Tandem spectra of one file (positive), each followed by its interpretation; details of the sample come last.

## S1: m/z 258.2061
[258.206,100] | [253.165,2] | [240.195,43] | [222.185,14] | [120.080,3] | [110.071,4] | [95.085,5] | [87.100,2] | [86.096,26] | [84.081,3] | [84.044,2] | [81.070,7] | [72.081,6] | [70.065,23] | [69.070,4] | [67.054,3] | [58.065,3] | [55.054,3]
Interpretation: Ion formula C14H28NO3+; adduct and structure open. May be an in-source fragment. RT 137 s.
Assigned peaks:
  55.054 C4H7+
  58.065 C3H8N+
  67.054 C5H7+ loss of C9H21NO3
  69.070 C5H9+ loss of C9H19NO3
  70.065 C4H8N+ loss of C10H20O3
  72.081 C4H10N+ loss of C10H18O3
  81.070 C6H9+ loss of C8H19NO3
  84.044 C4H6NO+ loss of C10H22O2
  84.081 C5H10N+ loss of C9H18O3
  86.096 C5H12N+ loss of C9H16O3
  95.085 C7H11+ loss of C7H17NO3
  120.080 C8H10N+ loss of C6H18O3
  222.185 C14H24NO+ loss of 2 H2O
  240.195 C14H26NO2+ loss of H2O
  258.206 precursor

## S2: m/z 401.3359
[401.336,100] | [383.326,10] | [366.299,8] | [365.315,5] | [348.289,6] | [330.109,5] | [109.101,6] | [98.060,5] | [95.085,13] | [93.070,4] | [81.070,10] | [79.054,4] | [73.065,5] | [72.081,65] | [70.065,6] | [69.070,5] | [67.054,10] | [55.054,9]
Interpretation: C22H45N2O4+; most likely C22H44N2O4 as [M+H]+. No structure assigned. RT 153 s.
Assigned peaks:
  55.054 C4H7+
  67.054 C5H7+
  69.070 C5H9+
  70.065 C4H8N+
  72.081 C4H10N+
  73.065 C4H9O+
  79.054 C6H7+
  81.070 C6H9+
  93.070 C7H9+
  95.085 C7H11+
  98.060 C5H8NO+
  109.101 C8H13+
  348.289 C22H38NO2+ loss of 2 H2O + NH3
  365.315 C22H41N2O2+ loss of 2 H2O
  366.299 C22H40NO3+ loss of H2O + NH3
  383.326 C22H43N2O3+ loss of H2O
  401.336 precursor

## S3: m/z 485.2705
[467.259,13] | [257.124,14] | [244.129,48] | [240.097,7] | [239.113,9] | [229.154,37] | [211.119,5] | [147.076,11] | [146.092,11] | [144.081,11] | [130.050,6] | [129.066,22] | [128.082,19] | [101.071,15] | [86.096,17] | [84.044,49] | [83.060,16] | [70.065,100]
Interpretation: C21H37N6O7+; most likely C21H36N6O7 as [M+H]+. No structure assigned. Likely class: Polypeptides. RT 103 s.
Chance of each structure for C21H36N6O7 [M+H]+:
  CCC(C)C(NC(=O)C1CCCN1C(=O)C(CCC(N)=O)NC(=O)C(N)CCC(N)=O)C(=O)O (in silico), p=0.11
  CC(C)CC(NC(=O)C1CCCN1C(=O)C(CCC(N)=O)NC(=O)C(N)CCC(N)=O)C(=O)O (in silico), p=0.06
  something else, p=0.83
Assigned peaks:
  70.065 C4H8N+
  83.060 C4H7N2+
  84.044 C4H6NO+
  86.096 C5H12N+
  101.071 C4H9N2O+
  128.082 C5H10N3O+
  129.066 C5H9N2O2+
  130.050 C5H8NO3+
  144.081 C10H10N+
  146.092 C5H12N3O2+
  147.076 C5H11N2O3+
  211.119 C9H15N4O2+
  229.154 C11H21N2O3+
  240.097 C10H14N3O4+
  244.129 C10H18N3O4+
  257.124 C10H17N4O4+

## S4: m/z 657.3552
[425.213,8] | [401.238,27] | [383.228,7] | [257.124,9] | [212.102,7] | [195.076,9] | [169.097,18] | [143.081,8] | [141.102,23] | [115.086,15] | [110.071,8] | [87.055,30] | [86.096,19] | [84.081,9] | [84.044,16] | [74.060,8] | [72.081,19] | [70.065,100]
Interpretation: C28H49N8O10+; most likely C28H48N8O10 as [M+H]+. No structure assigned. Likely class: Polypeptides. RT 134 s.
Assigned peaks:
  70.065 C4H8N+
  72.081 C4H10N+
  74.060 C3H8NO+
  84.044 C4H6NO+
  84.081 C5H10N+
  86.096 C5H12N+
  87.055 C3H7N2O+
  110.071 C5H8N3+
  115.086 C5H11N2O+
  141.102 C7H13N2O+
  143.081 C6H11N2O2+
  169.097 C8H13N2O2+
  195.076 C9H11N2O3+
  212.102 C9H14N3O3+
  257.124 C10H17N4O4+

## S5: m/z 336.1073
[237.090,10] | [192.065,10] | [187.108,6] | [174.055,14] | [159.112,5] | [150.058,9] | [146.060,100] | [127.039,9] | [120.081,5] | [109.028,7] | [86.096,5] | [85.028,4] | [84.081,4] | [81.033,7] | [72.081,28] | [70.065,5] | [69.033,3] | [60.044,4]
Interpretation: Ion formula C16H18NO7+; adduct and structure open. RT 117 s.
Chance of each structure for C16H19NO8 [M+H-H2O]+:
  2-oxindole-3-acetyl-glucose, O=C(CC1C(=O)Nc2ccccc21)OC1OC(CO)C(O)C(O)C1O, p=0.08
  O=C(CC1C(=O)Nc2ccccc21)OCC1OC(O)C(O)C(O)C1O (in silico), p=0.05
  something else, p=0.87
Assigned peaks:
  70.065 C4H8N+
  72.081 C4H10N+
  81.033 C5H5O+
  86.096 C5H12N+
  109.028 C6H5O2+
  120.081 C8H10N+
  127.039 C6H7O3+
  146.060 C9H8NO+ loss of C7H10O6
  174.055 C10H8NO2+ loss of C6H10O5
  192.065 C10H10NO3+ loss of C6H8O4

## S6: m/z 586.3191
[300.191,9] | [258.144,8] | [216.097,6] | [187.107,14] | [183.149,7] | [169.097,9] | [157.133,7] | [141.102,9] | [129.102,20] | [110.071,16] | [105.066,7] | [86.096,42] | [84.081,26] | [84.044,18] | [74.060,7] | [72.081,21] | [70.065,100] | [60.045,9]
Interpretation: C25H44N7O9+; most likely C25H43N7O9 as [M+H]+. No structure assigned. Likely class: Polypeptides. RT 131 s.
Assigned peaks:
  60.045 C2H6NO+
  70.065 C4H8N+
  72.081 C4H10N+
  74.060 C3H8NO+
  84.044 C4H6NO+
  84.081 C5H10N+
  86.096 C5H12N+
  105.066 C3H9N2O2+
  110.071 C5H8N3+
  129.102 C6H13N2O+
  141.102 C7H13N2O+
  157.133 C8H17N2O+
  169.097 C8H13N2O2+
  183.149 C10H19N2O+
  187.107 C8H15N2O3+
  216.097 C8H14N3O4+
  258.144 C11H20N3O4+
  300.191 C14H26N3O4+

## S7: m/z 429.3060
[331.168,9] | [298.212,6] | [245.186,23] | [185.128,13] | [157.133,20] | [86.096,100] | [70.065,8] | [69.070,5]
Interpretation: C21H41N4O5+; most likely C21H40N4O5 as [M+H]+. No structure assigned. Likely class: Polypeptides. RT 144 s.
Assigned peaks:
  69.070 C5H9+
  70.065 C4H8N+
  86.096 C5H12N+
  157.133 C8H17N2O+
  185.128 C9H17N2O2+
  245.186 C12H25N2O3+ loss of C9H16N2O2
  298.212 C15H28N3O3+ loss of C6H13NO2

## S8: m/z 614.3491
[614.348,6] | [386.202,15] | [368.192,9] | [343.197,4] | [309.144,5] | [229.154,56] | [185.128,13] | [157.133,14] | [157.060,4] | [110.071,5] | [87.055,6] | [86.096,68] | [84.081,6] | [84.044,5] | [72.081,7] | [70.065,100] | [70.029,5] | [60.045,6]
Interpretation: C27H48N7O9+; most likely C27H47N7O9 as [M+H]+. No structure assigned. Likely class: Polypeptides. RT 136 s.
Assigned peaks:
  60.045 C2H6NO+
  70.029 C3H4NO+
  70.065 C4H8N+
  72.081 C4H10N+
  84.044 C4H6NO+
  84.081 C5H10N+
  86.096 C5H12N+
  87.055 C3H7N2O+
  110.071 C5H8N3+
  157.060 C6H9N2O3+
  157.133 C8H17N2O+
  185.128 C9H17N2O2+
  229.154 C11H21N2O3+
  309.144 C15H21N2O5+
  386.202 C16H28N5O6+
  614.348 precursor

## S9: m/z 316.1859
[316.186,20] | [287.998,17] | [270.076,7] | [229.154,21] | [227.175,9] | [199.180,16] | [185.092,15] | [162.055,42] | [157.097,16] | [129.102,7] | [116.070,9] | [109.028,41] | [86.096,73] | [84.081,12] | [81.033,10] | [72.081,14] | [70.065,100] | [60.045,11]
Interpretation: C14H26N3O5+; most likely C14H25N3O5 as [M+H]+. No structure assigned. RT 98 s.
Chance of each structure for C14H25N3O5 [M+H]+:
  Ser-Pro-Ile, CCC(C)C(NC(=O)C1CCCN1C(=O)C(N)CO)C(=O)O, p=0.55
  Ser-Pro-Leu, CC(C)CC(NC(=O)C1CCCN1C(=O)C(N)CO)C(=O)O, p=0.10
  something else, p=0.35
Assigned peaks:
  60.045 C2H6NO+
  70.065 C4H8N+
  72.081 C4H10N+
  81.033 C5H5O+
  84.081 C5H10N+
  86.096 C5H12N+
  109.028 C6H5O2+
  116.070 C5H10NO2+
  129.102 C6H13N2O+ loss of C8H13NO4
  157.097 C7H13N2O2+ loss of C7H13NO3
  162.055 C9H8NO2+ loss of C5H18N2O3
  185.092 C8H13N2O3+ loss of C6H13NO2
  199.180 C11H23N2O+ loss of C3H3NO4
  227.175 C12H23N2O2+ loss of C2H3NO3
  229.154 C11H21N2O3+ loss of C3H5NO2
  316.186 precursor

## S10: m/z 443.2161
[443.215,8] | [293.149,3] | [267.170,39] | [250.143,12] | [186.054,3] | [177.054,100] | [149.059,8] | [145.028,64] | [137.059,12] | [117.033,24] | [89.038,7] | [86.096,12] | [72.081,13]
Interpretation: Ion formula C24H31N2O6+; adduct and structure open. Likely class: Cinnamic acids and derivatives. RT 149 s.
Assigned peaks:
  72.081 C4H10N+
  86.096 C5H12N+
  89.038 C7H5+
  117.033 C8H5O+
  137.059 C8H9O2+
  145.028 C9H5O2+
  149.059 C9H9O2+
  177.054 C10H9O3+
  250.143 C14H20NO3+ loss of C10H11NO3
  267.170 C14H23N2O3+ loss of C10H8O3
  443.215 precursor

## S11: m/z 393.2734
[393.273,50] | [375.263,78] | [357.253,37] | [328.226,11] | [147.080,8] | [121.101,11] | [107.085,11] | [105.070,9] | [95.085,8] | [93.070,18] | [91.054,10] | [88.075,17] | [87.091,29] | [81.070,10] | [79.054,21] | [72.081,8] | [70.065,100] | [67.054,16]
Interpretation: C22H37N2O4+; most likely C22H36N2O4 as [M+H]+. No structure assigned. RT 153 s.
Assigned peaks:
  67.054 C5H7+
  70.065 C4H8N+
  72.081 C4H10N+
  79.054 C6H7+
  81.070 C6H9+
  87.091 C4H11N2+
  88.075 C4H10NO+
  91.054 C7H7+
  93.070 C7H9+
  95.085 C7H11+
  105.070 C8H9+
  107.085 C8H11+
  121.101 C9H13+
  147.080 C10H11O+
  328.226 C21H30NO2+ loss of CH7NO2
  357.253 C22H33N2O2+ loss of 2 H2O
  375.263 C22H35N2O3+ loss of H2O
  393.273 precursor

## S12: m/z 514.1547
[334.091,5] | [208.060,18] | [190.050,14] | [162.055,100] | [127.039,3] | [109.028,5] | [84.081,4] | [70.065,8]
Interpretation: Ion formula C22H28NO13+; adduct and structure open. RT 123 s.
Assigned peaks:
  70.065 C4H8N+
  109.028 C6H5O2+
  162.055 C9H8NO2+
  190.050 C10H8NO3+
  208.060 C10H10NO4+
  334.091 C16H16NO7+ loss of C6H12O6

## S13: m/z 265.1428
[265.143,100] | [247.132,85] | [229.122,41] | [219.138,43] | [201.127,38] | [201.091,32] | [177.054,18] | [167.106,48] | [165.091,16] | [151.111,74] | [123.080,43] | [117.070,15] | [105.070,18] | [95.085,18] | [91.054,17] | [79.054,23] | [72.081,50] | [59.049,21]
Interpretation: Ion formula C15H21O4+; adduct and structure open. RT 148 s.
Chance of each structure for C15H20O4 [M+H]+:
  C=C1C(=O)OCC1CC=C(C)CC1CC(C)C(=O)O1, p=0.15
  something else, p=0.85
Assigned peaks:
  59.049 C3H7O+
  79.054 C6H7+ loss of C9H14O4
  91.054 C7H7+ loss of C8H14O4
  95.085 C7H11+ loss of C8H10O4
  105.070 C8H9+ loss of C7H12O4
  117.070 C9H9+ loss of C6H12O4
  123.080 C8H11O+ loss of C7H10O3
  151.111 C10H15O+ loss of C5H6O3
  165.091 C10H13O2+ loss of C5H8O2
  167.106 C10H15O2+ loss of C5H6O2
  177.054 C10H9O3+ loss of C5H12O
  201.091 C13H13O2+ loss of C2H8O2
  201.127 C14H17O+ loss of CH2O2 + H2O
  219.138 C14H19O2+ loss of CH2O2
  229.122 C15H17O2+ loss of 2 H2O
  247.132 C15H19O3+ loss of H2O
  265.143 precursor

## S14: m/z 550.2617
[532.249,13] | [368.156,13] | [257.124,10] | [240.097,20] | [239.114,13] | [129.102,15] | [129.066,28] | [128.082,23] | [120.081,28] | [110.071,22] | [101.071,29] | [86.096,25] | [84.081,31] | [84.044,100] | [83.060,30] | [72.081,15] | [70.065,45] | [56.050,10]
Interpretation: C24H36N7O8+; most likely C24H35N7O8 as [M+H]+. No structure assigned. Likely class: Polypeptides. RT 124 s.
Chance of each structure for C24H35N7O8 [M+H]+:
  NC(=O)CCC(N)C(=O)NC(CCC(N)=O)C(=O)NC(CCC(N)=O)C(=O)NC(Cc1ccccc1)C(=O)O (in silico), p=0.22
  something else, p=0.78
Assigned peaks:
  56.050 C3H6N+
  70.065 C4H8N+
  72.081 C4H10N+
  83.060 C4H7N2+
  84.044 C4H6NO+
  84.081 C5H10N+
  86.096 C5H12N+
  101.071 C4H9N2O+
  110.071 C5H8N3+
  120.081 C8H10N+
  128.082 C5H10N3O+
  129.066 C5H9N2O2+
  129.102 C6H13N2O+
  239.114 C10H15N4O3+
  240.097 C10H14N3O4+
  257.124 C10H17N4O4+
  368.156 C15H22N5O6+ loss of C9H14N2O2
  532.249 C24H34N7O7+ loss of H2O

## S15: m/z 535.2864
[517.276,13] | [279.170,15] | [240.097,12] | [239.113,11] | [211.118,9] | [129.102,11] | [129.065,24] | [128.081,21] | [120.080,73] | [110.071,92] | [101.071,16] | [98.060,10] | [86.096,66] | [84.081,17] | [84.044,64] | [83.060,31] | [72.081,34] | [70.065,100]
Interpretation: C25H39N6O7+; most likely C25H38N6O7 as [M+H]+. No structure assigned. Likely class: Polypeptides. RT 139 s.
Chance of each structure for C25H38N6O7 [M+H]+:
  CCC(C)C(NC(=O)C(Cc1ccccc1)NC(=O)C(CCC(N)=O)NC(=O)C(N)CCC(N)=O)C(=O)O (in silico), p=0.07
  CC(C)CC(NC(=O)C(Cc1ccccc1)NC(=O)C(CCC(N)=O)NC(=O)C(N)CCC(N)=O)C(=O)O (in silico), p=0.07
  something else, p=0.86
Assigned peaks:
  70.065 C4H8N+
  72.081 C4H10N+
  83.060 C4H7N2+
  84.044 C4H6NO+
  84.081 C5H10N+
  86.096 C5H12N+
  98.060 C5H8NO+
  101.071 C4H9N2O+
  110.071 C5H8N3+
  120.080 C8H10N+
  128.081 C5H10N3O+
  129.065 C5H9N2O2+
  129.102 C6H13N2O+
  239.113 C10H15N4O3+
  240.097 C10H14N3O4+
  279.170 C15H23N2O3+
  517.276 C25H37N6O6+ loss of H2O

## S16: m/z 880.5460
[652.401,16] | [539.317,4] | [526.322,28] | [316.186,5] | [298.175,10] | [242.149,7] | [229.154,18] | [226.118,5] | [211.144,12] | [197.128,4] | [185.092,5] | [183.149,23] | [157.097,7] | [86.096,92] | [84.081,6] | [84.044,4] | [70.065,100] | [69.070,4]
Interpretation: C42H74N9O11+; most likely C42H73N9O11 as [M+H]+. No structure assigned. Likely class: Polypeptides. RT 151 s.
Assigned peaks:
  69.070 C5H9+
  70.065 C4H8N+
  84.044 C4H6NO+
  84.081 C5H10N+
  86.096 C5H12N+
  157.097 C7H13N2O2+
  183.149 C10H19N2O+
  185.092 C8H13N2O3+
  197.128 C10H17N2O2+
  211.144 C11H19N2O2+
  226.118 C10H16N3O3+
  229.154 C11H21N2O3+
  242.149 C11H20N3O3+
  298.175 C14H24N3O4+
  316.186 C14H26N3O5+
  652.401 C31H54N7O8+

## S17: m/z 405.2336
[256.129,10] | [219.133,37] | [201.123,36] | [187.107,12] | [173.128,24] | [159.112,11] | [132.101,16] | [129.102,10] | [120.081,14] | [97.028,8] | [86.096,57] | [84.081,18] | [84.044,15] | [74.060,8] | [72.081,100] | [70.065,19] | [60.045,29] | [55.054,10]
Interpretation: C17H33N4O7+; most likely C17H32N4O7 as [M+H]+. No structure assigned. Likely class: Polypeptides. RT 117 s.
Chance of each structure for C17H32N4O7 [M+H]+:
  CC(C)CC(NC(=O)C(CO)NC(=O)C(CO)NC(=O)C(N)C(C)C)C(=O)O (in silico), p=0.11
  CCC(C)C(NC(=O)C(CO)NC(=O)C(CO)NC(=O)C(N)C(C)C)C(=O)O (in silico), p=0.07
  something else, p=0.82
Assigned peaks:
  55.054 C4H7+
  60.045 C2H6NO+
  70.065 C4H8N+
  72.081 C4H10N+
  74.060 C3H8NO+
  84.044 C4H6NO+
  84.081 C5H10N+
  86.096 C5H12N+
  97.028 C5H5O2+
  120.081 C8H10N+
  129.102 C6H13N2O+
  132.101 C6H14NO2+
  159.112 C7H15N2O2+
  173.128 C8H17N2O2+
  187.107 C8H15N2O3+
  201.123 C9H17N2O3+
  219.133 C9H19N2O4+ loss of C8H14N2O3
  256.129 C11H18N3O4+ loss of C6H15NO3

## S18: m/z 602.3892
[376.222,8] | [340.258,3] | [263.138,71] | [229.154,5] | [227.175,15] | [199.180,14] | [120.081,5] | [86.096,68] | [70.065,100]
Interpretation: C32H52N5O6+; most likely C32H51N5O6 as [M+H]+. No structure assigned. Likely class: Polypeptides. RT 151 s.
Assigned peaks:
  70.065 C4H8N+
  86.096 C5H12N+
  120.081 C8H10N+
  199.180 C11H23N2O+
  227.175 C12H23N2O2+
  229.154 C11H21N2O3+
  263.138 C14H19N2O3+
  376.222 C20H30N3O4+

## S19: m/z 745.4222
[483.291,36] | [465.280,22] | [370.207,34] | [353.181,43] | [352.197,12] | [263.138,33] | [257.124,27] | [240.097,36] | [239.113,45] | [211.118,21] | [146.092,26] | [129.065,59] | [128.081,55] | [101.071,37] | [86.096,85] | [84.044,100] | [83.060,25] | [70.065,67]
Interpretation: C36H57N8O9+; most likely C36H56N8O9 as [M+H]+. No structure assigned. Likely class: Polypeptides. RT 147 s.
Assigned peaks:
  70.065 C4H8N+
  83.060 C4H7N2+
  84.044 C4H6NO+
  86.096 C5H12N+
  101.071 C4H9N2O+
  128.081 C5H10N3O+
  129.065 C5H9N2O2+
  146.092 C5H12N3O2+
  211.118 C9H15N4O2+
  239.113 C10H15N4O3+
  240.097 C10H14N3O4+
  257.124 C10H17N4O4+
  263.138 C14H19N2O3+
  483.291 C22H39N6O6+

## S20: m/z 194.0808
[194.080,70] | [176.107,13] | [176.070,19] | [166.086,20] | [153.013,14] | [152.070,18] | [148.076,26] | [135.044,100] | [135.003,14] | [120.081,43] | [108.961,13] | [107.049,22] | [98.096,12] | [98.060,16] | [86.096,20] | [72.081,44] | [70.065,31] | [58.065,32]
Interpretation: Ion formula C10H12NO3+; adduct and structure open. RT 101 s.
Chance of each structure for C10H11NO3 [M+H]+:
  N-acetyl-alpha-phenylglycine, CC(=O)NC(C(=O)O)c1ccccc1, p=0.24
  N-[(E)-2-(2,5-dihydroxyphenyl)ethenyl]-N-methylformamide, CN(C=O)C=Cc1cc(O)ccc1O, p=0.09
  N-[(E)-2-(2,5-dihydroxyphenyl)ethenyl]acetamide, CC(=O)NC=Cc1cc(O)ccc1O, p=0.04
  something else, p=0.63
Assigned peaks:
  58.065 C3H8N+ loss of C7H4O3
  70.065 C4H8N+ loss of C6H4O3
  98.060 C5H8NO+ loss of C5H4O2
  107.049 C7H7O+ loss of C3H5NO2
  120.081 C8H10N+ loss of C2H2O3
  135.044 C8H7O2+ loss of C2H5NO
  148.076 C9H10NO+ loss of CH2O2
  152.070 C8H10NO2+ loss of C2H2O
  166.086 C9H12NO2+ loss of CO
  176.070 C10H10NO2+ loss of H2O
  194.080 precursor

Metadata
Sample origin: Mus musculus
MS platform: Q Exactive
Material: stomach tissue
Method: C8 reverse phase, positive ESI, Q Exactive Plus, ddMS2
Study: Mice GIMap Stomach Positive
Repository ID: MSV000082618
